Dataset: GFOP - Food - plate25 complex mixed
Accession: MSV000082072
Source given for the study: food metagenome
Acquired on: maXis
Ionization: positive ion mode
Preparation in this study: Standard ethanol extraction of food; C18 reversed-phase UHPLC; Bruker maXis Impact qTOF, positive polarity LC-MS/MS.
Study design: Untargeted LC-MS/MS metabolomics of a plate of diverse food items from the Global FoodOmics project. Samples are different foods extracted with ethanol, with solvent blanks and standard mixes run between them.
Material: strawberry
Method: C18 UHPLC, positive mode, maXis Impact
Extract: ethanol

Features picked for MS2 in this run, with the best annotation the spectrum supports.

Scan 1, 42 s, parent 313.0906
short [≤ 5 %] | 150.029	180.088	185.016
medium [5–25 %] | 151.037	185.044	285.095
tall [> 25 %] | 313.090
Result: C12H18NaO8+; most likely C12H18O8 as [M+Na]+. No structure assigned.
Peak formulas, by exact mass: 151.037 = C6H8NaO3+; 185.044 = C6H10NaO5+; 285.095 = C11H18NaO7+ loss of CO; 313.090 = C12H18NaO8+ precursor
Ranked candidates for C12H18O8 [M+Na]+: 2,5-dimethyl-4-hydroxy-3(2H)-furanone beta-glucopyranoside, CC1=C(OC2OC(CO)C(O)C(O)C2O)C(=O)C(C)O1: 46%; CC1=C(OC2OC(CO)C(O)C(O)C2O)OC(C)C1=O: 4%; other: 50%

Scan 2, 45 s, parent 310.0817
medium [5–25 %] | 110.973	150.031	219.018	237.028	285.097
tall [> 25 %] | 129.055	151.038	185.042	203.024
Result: No annotation.

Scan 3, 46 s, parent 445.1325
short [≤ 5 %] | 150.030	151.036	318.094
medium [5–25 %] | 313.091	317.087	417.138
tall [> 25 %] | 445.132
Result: C17H26NaO12+; most likely C17H26O12 as [M+Na]+. No structure assigned.
Peak formulas, by exact mass: 313.091 = C12H18NaO8+; 417.138 = C16H26NaO11+ loss of CO; 445.132 = C17H26NaO12+ precursor
Ranked candidates for C17H26O12 [M+Na]+: CC1=C(OC2OC(COC3OCC(O)C(O)C3O)C(O)C(O)C2O)C(=O)C(C)O1 (in silico): 21%; other: 79%

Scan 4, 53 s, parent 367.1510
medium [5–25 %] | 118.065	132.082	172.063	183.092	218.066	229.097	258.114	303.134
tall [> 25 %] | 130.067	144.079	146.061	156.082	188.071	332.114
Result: C17H22N2O7, [M+H]+: 1-beta-D-Glucopyranosyl-L-tryptophan or an isomer (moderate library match). NC(Cc1cn(C2OC(CO)C(O)C(O)C2O)c2ccccc12)C(=O)O.
Peak formulas, by exact mass: 118.065 = C8H8N+; 130.067 = C9H8N+; 132.082 = C9H10N+; 146.061 = C9H8NO+; 156.082 = C11H10N+; 172.063 = C10H8N2O+•; 183.092 = C12H11N2+; 188.071 = C11H10NO2+; 218.066 = C8H12NO6+; 229.097 = C13H13N2O2+; 258.114 = C15H16NO3+; 303.134 = C16H19N2O4+ loss of CH2O2 + H2O; 332.114 = C17H18NO6+ loss of H2O + NH3

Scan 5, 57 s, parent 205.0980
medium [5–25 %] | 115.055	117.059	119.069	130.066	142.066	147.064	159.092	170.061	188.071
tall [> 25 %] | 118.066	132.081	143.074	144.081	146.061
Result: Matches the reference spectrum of Tryptophan. Formula C11H12N2O2, ion [M+H]+, structure NC(Cc1c[nH]c2ccccc12)C(=O)O.
Peak formulas, by exact mass: 115.055 = C9H7+ loss of C2H6N2O2; 117.059 = C8H7N+•; 118.066 = C8H8N+ loss of C3H5NO2; 130.066 = C9H8N+ indolylmethyl (quinolinium); 132.081 = C9H10N+ loss of C2H3NO2; 142.066 = C10H8N+ loss of CH5NO2; 143.074 = C10H9N+•; 144.081 = C10H10N+ loss of CH3NO2; 146.061 = C9H8NO+ loss of C2H5NO; 159.092 = C10H11N2+ tryptophan immonium; 170.061 = C11H8NO+ loss of H2O + NH3; 188.071 = C11H10NO2+ loss of NH3

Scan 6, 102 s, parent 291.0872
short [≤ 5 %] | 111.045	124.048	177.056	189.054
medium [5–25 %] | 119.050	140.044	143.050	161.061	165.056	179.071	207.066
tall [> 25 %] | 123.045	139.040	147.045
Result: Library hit: epicatechin; C15H14O6; [M+H]+; Oc1cc(O)c2c(c1)OC(c1ccc(O)c(O)c1)C(O)C2. Could also be 3`,4,4`,5,7-Pentahydroxyflavan (Oc1cc(O)c2c(c1)OC(c1ccc(O)c(O)c1)CC2O).
Peak formulas, by exact mass: 111.045 = C6H7O2+; 119.050 = C8H7O+; 123.045 = C7H7O2+; 139.040 = C7H7O3+; 143.050 = C10H7O+; 147.045 = C9H7O2+; 161.061 = C10H9O2+; 165.056 = C9H9O3+; 177.056 = C10H9O3+; 179.071 = C10H11O3+; 189.054 = C11H9O3+; 207.066 = C11H11O4+ loss of C4H4O2

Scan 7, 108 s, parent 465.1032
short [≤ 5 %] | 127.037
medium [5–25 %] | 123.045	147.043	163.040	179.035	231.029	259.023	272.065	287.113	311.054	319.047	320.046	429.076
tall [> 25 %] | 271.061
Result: Ion formula C21H21O12+; adduct and structure open.
Peak formulas, by exact mass: 123.045 = C7H7O2+; 163.040 = C9H7O3+; 179.035 = C9H7O4+; 231.029 = C12H7O5+; 271.061 = C15H11O5+; 319.047 = C15H11O8+

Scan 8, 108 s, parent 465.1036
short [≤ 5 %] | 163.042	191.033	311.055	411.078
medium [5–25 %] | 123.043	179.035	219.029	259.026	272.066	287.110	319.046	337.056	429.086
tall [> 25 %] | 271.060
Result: Ion formula C21H21O12+; adduct and structure open.
Peak formulas, by exact mass: 179.035 = C9H7O4+; 219.029 = C11H7O5+; 259.026 = C13H7O6+; 271.060 = C15H11O5+; 311.055 = C17H11O6+; 319.046 = C15H11O8+; 337.056 = C15H13O9+; 429.086 = C21H17O10+ loss of 2 H2O

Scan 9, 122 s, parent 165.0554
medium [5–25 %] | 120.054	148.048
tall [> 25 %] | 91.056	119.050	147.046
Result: Ion formula C9H9O3+; adduct and structure open. Class: Cinnamic acids and derivatives.
Peak formulas, by exact mass: 91.056 = C7H7+ loss of C2H2O3; 119.050 = C8H7O+ loss of CH2O2; 147.046 = C9H7O2+ loss of H2O

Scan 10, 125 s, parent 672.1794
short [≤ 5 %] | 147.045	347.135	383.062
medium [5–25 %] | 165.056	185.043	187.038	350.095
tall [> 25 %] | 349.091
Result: Unknown.

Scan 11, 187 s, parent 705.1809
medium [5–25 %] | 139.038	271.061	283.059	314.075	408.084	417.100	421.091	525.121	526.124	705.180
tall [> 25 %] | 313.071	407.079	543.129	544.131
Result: Ion formula C36H33O15+; adduct and structure open.
Peak formulas, by exact mass: 271.061 = C15H11O5+; 313.071 = C17H13O6+; 407.079 = C22H15O8+; 417.100 = C24H17O7+; 525.121 = C30H21O9+; 543.129 = C30H23O10+; 705.180 = C36H33O15+ precursor
Ranked candidates: OCC1OC(Oc2cc3c(O)cc(O)c(C4c5c(O)cc(O)cc5OC(c5ccc(O)cc5)C4O)c3[o+]c2-c2ccc(O)cc2)C(O)C(O)C1O as [M]+: 30%; Diinsinin, O=C1CC(c2ccc(O)cc2)Oc2c1c(O)cc1c2C2CC(c3ccc(O)c(O)c3)(Oc3cc(OC4OC(CO)C(O)C(O)C4O)cc(O)c32)O1 as [M+H]+: 3%; other: 67%

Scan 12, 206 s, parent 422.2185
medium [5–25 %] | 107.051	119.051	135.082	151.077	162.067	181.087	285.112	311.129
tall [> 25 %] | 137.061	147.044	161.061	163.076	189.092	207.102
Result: C22H32NO7+; most likely C22H28O7 as [M+NH4]+. No structure assigned.
Peak formulas, by exact mass: 107.051 = C7H7O+; 119.051 = C8H7O+; 135.082 = C9H11O+; 137.061 = C8H9O2+; 147.044 = C9H7O2+; 151.077 = C9H11O2+; 161.061 = C10H9O2+; 163.076 = C10H11O2+; 181.087 = C10H13O3+; 189.092 = C12H13O2+; 207.102 = C12H15O3+; 311.129 = C19H19O4+

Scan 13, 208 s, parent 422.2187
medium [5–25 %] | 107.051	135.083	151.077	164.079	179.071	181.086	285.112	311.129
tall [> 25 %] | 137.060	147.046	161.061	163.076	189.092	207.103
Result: C22H32NO7+; most likely C22H28O7 as [M+NH4]+. No structure assigned.
Peak formulas, by exact mass: 107.051 = C7H7O+; 137.060 = C8H9O2+; 151.077 = C9H11O2+; 161.061 = C10H9O2+; 163.076 = C10H11O2+; 179.071 = C10H11O3+; 181.086 = C10H13O3+; 189.092 = C12H13O2+; 207.103 = C12H15O3+; 311.129 = C19H19O4+

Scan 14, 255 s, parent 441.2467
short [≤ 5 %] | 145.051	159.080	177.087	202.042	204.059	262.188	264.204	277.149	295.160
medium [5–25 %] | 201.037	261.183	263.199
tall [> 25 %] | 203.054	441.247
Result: C21H38NaO8+; most likely C21H38O8 as [M+Na]+. No structure assigned.
Peak formulas, by exact mass: 145.051 = C6H9O4+; 159.080 = C11H11O+; 201.037 = C6H10NaO6+; 203.054 = C6H12NaO6+; 261.183 = C15H26NaO2+; 263.199 = C15H28NaO2+; 441.247 = C21H38NaO8+ precursor

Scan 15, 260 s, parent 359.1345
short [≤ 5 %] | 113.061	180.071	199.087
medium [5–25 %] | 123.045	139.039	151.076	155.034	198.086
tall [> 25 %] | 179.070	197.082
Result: C16H23O9+; most likely C16H22O9 as [M+H]+. No structure assigned.
Peak formulas, by exact mass: 113.061 = C6H9O2+; 123.045 = C7H7O2+; 151.076 = C9H11O2+; 155.034 = C7H7O4+; 179.070 = C10H11O3+; 197.082 = C10H13O4+

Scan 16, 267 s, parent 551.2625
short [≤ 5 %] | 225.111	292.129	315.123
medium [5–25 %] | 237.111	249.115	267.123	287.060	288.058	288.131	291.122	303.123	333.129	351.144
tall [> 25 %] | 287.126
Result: No annotation.

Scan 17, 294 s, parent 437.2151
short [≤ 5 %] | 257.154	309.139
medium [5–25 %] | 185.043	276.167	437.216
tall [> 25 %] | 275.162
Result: C21H34NaO8+; most likely C21H34O8 as [M+Na]+. No structure assigned.
Peak formulas, by exact mass: 185.043 = C6H10NaO5+; 275.162 = C15H24NaO3+; 437.216 = C21H34NaO8+ precursor

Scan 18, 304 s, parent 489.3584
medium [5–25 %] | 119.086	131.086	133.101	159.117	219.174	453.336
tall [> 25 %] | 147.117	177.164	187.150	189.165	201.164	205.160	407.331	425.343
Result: Tentative: euscaphic acid (C30H48O5, [M+H]+), CC1CCC2(C(=O)O)CCC3(C)C(=CCC4C5(C)CC(O)C(O)C(C)(C)C5CCC43C)C2C1(C)O, or a close isomer.
Peak formulas, by exact mass: 119.086 = C9H11+; 131.086 = C10H11+; 133.101 = C10H13+; 147.117 = C11H15+; 159.117 = C12H15+; 177.164 = C13H21+; 187.150 = C14H19+; 189.165 = C14H21+; 201.164 = C15H21+; 205.160 = C14H21O+; 219.174 = C15H23O+; 407.331 = C29H43O+ loss of CH6O4; 425.343 = C29H45O2+ loss of CH2O2 + H2O

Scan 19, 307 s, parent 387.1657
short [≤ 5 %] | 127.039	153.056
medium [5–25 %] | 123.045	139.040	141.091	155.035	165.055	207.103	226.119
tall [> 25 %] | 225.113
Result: C18H27O9+; most likely C18H26O9 as [M+H]+. No structure assigned. Class: Organooxygen compounds.
Peak formulas, by exact mass: 123.045 = C7H7O2+; 139.040 = C7H7O3+; 141.091 = C8H13O2+; 155.035 = C7H7O4+; 165.055 = C9H9O3+; 207.103 = C12H15O3+; 225.113 = C12H17O4+

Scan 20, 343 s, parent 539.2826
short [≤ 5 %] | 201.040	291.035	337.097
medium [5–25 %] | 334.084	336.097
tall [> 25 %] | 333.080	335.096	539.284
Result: C26H44NaO10+; most likely C26H44O10 as [M+Na]+. No structure assigned.
Peak formulas, by exact mass: 333.080 = C11H18NaO10+; 335.096 = C11H20NaO10+; 539.284 = C26H44NaO10+ precursor
Ranked candidates for C26H44O10 [M+Na]+: CC1CCC(C(C)(C)OC2OC(COC3OCC(O)C(O)C3O)C(O)C(O)C2O)CC2=C1CCC2C: 18%; C=CC(C)(CCC=C(C)CCC=C(C)C)OC1OC(COC2OCC(O)C(O)C2O)C(O)C(O)C1O (in silico): 17%; other: 65%

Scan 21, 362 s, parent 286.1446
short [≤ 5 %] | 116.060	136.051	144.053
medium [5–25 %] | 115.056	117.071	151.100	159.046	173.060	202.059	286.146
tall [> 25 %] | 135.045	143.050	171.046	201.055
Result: Putatively Piperine (C17H19NO3, [M+H]+): O=C(C=CC=Cc1ccc2c(c1)OCO2)N1CCCCC1.
Peak formulas, by exact mass: 115.056 = C9H7+; 117.071 = C9H9+; 135.045 = C8H7O2+; 143.050 = C10H7O+; 159.046 = C10H7O2+; 173.060 = C11H9O2+; 201.055 = C12H9O3+ loss of C5H11N; 286.146 = C17H20NO3+ precursor

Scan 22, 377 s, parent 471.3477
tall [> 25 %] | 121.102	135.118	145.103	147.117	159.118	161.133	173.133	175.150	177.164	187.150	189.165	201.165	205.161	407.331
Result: C30H47O4+; most likely C30H46O4 as [M+H]+. No structure assigned. Class: Prenol lipids.
Peak formulas, by exact mass: 121.102 = C9H13+; 135.118 = C10H15+; 145.103 = C11H13+; 147.117 = C11H15+; 159.118 = C12H15+; 161.133 = C12H17+; 173.133 = C13H17+; 175.150 = C13H19+; 177.164 = C13H21+; 187.150 = C14H19+; 189.165 = C14H21+; 201.165 = C15H21+; 205.161 = C14H21O+; 407.331 = C29H43O+ loss of CH2O2 + H2O
Ranked candidates: CC1(C)CCC2(C(=O)O)CCC3(C)C(=CCC4C5(C)CCC(=O)C(C)(CO)C5CCC43C)C2C1 as [M+H]+: 8%; C=C(C)C1CCC2(C(=O)O)CCC3(C)C(CCC4C5(C)CCC(=O)C(C)(C)C5C(O)CC43C)C12 as [M+H]+: 7%; Asiatic Acid, CC1CCC2(C(=O)O)CCC3(C)C(=CCC4C5(C)CC(O)C(O)C(C)(CO)C5CCC43C)C2C1C as [M+H-H2O]+: 3%; other: 82%

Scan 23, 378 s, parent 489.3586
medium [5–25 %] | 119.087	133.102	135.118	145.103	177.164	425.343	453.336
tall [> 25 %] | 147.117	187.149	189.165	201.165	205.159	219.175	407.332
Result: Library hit: euscaphic acid; C30H48O5; [M+H]+; CC1CCC2(C(=O)O)CCC3(C)C(=CCC4C5(C)CC(O)C(O)C(C)(C)C5CCC43C)C2C1(C)O. Could also be arjunic acid (CC1(C)CCC2(C(=O)O)CCC3(C)C(=CCC4C5(C)CC(O)C(O)C(C)(C)C5CCC43C)C2C1O).
Peak formulas, by exact mass: 119.087 = C9H11+; 133.102 = C10H13+; 135.118 = C10H15+; 145.103 = C11H13+; 147.117 = C11H15+; 177.164 = C13H21+; 187.149 = C14H19+; 189.165 = C14H21+; 201.165 = C15H21+; 205.159 = C14H21O+; 219.175 = C15H23O+; 407.332 = C29H43O+ loss of CH6O4; 425.343 = C29H45O2+ loss of CH2O2 + H2O

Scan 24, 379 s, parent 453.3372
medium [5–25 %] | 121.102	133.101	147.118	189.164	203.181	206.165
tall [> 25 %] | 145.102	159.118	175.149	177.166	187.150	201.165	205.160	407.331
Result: Ion formula C30H45O3+; adduct and structure open.
Peak formulas, by exact mass: 121.102 = C9H13+; 133.101 = C10H13+; 145.102 = C11H13+; 147.118 = C11H15+; 159.118 = C12H15+; 175.149 = C13H19+; 177.166 = C13H21+; 187.150 = C14H19+; 189.164 = C14H21+; 201.165 = C15H21+; 203.181 = C15H23+; 205.160 = C14H21O+; 407.331 = C29H43O+ loss of CH2O2

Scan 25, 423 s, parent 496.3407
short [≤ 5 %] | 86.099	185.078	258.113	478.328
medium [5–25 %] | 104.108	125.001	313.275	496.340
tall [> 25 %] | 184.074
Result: Fragments are those of a lysophosphatidylcholine. Mass fits LPC 16:0, C24H50NO7P, as [M+H]+.
Peak formulas, by exact mass: 104.108 = C5H14NO+; 125.001 = C2H6O4P+; 184.074 = C5H15NO4P+; 313.275 = C19H37O3+; 496.340 = C24H51NO7P+ precursor

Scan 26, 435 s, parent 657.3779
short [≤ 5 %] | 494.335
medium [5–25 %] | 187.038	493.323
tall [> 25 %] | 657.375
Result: C39H54NaO7+; most likely C39H54O7 as [M+Na]+. No structure assigned. Another ion of the same compound would help confirm this.
Peak formulas, by exact mass: 187.038 = C9H8NaO3+; 657.375 = C39H54NaO7+ precursor

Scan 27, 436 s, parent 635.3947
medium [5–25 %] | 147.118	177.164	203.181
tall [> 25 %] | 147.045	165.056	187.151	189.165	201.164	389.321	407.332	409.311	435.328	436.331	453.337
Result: C39H55O7+; most likely C39H54O7 as [M+H]+. No structure assigned.
Peak formulas, by exact mass: 147.045 = C9H7O2+; 147.118 = C11H15+; 165.056 = C9H9O3+; 177.164 = C13H21+; 189.165 = C14H21+; 201.164 = C15H21+; 203.181 = C15H23+; 389.321 = C29H41+; 407.332 = C29H43O+; 409.311 = C28H41O2+; 435.328 = C30H43O2+; 453.337 = C30H45O3+

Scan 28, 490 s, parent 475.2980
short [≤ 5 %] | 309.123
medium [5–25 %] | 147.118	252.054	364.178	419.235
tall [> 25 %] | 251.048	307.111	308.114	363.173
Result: C28H44O4P+; most likely C28H43O4P as [M+H]+. No structure assigned.
Peak formulas, by exact mass: 147.118 = C11H15+; 251.048 = C12H12O4P+; 307.111 = C16H20O4P+; 363.173 = C20H28O4P+; 419.235 = C24H36O4P+ loss of C4H8
Ranked candidates for C28H43O4P [M+H]+: bis(2,4-ditert-butylphenyl) hydrogen phosphate, CC(C)(C)c1ccc(OP(=O)(O)Oc2ccc(C(C)(C)C)cc2C(C)(C)C)c(C(C)(C)C)c1: 30%; bis(2,6-ditert-butylphenyl) hydrogen phosphate, CC(C)(C)c1cccc(C(C)(C)C)c1OP(=O)(O)Oc1c(C(C)(C)C)cccc1C(C)(C)C: 7%; CC(C)(C)CC(C)(C)c1ccc(OP(=O)(O)Oc2ccc(C(C)(C)CC(C)(C)C)cc2)cc1: 4%; bis(3,5-ditert-butylphenyl) hydrogen phosphate, CC(C)(C)c1cc(OP(=O)(O)Oc2cc(C(C)(C)C)cc(C(C)(C)C)c2)cc(C(C)(C)C)c1: 3%; other: 56%

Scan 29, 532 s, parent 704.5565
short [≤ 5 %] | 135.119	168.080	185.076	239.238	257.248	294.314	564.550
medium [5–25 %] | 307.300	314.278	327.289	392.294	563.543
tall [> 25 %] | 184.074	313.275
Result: Ion formula C39H79NO7P+; adduct and structure open. Class: Glycerophospholipids.
Peak formulas, by exact mass: 184.074 = C5H15NO4P+; 307.300 = C21H39O+; 313.275 = C19H37O3+; 327.289 = C20H39O3+; 392.294 = C20H43NO4P+; 563.543 = C37H71O3+

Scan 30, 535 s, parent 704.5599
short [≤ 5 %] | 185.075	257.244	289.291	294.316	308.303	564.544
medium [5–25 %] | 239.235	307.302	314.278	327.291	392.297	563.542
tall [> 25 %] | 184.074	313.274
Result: Ion formula C39H79NO7P+; adduct and structure open.
Peak formulas, by exact mass: 184.074 = C5H15NO4P+; 294.316 = C20H40N+; 307.302 = C21H39O+; 313.274 = C19H37O3+; 327.291 = C20H39O3+; 392.297 = C20H43NO4P+; 563.542 = C37H71O3+

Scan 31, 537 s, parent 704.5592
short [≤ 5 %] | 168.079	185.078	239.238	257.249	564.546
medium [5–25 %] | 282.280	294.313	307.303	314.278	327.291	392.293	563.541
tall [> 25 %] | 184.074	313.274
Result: Ion formula C39H79NO7P+; adduct and structure open.
Peak formulas, by exact mass: 168.079 = C5H15NO3P+; 184.074 = C5H15NO4P+; 282.280 = C18H36NO+; 307.303 = C21H39O+; 313.274 = C19H37O3+; 327.291 = C20H39O3+; 392.293 = C20H43NO4P+; 563.541 = C37H71O3+

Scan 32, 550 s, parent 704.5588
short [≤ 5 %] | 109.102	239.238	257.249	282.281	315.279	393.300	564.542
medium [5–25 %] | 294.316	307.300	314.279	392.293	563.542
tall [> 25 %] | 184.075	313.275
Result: Ion formula C39H79NO7P+; adduct and structure open.
Peak formulas, by exact mass: 184.075 = C5H15NO4P+; 239.238 = C16H31O+; 257.249 = C16H33O2+; 282.281 = C18H36NO+; 294.316 = C20H40N+; 307.300 = C21H39O+; 313.275 = C19H37O3+; 392.293 = C20H43NO4P+; 563.542 = C37H71O3+

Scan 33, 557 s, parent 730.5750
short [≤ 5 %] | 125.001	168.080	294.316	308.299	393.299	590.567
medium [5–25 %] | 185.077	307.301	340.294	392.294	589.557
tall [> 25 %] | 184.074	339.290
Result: Ion formula C41H81NO7P+; adduct and structure open.
Peak formulas, by exact mass: 184.074 = C5H15NO4P+; 307.301 = C21H39O+; 339.290 = C21H39O3+; 392.294 = C20H43NO4P+; 589.557 = C39H73O3+
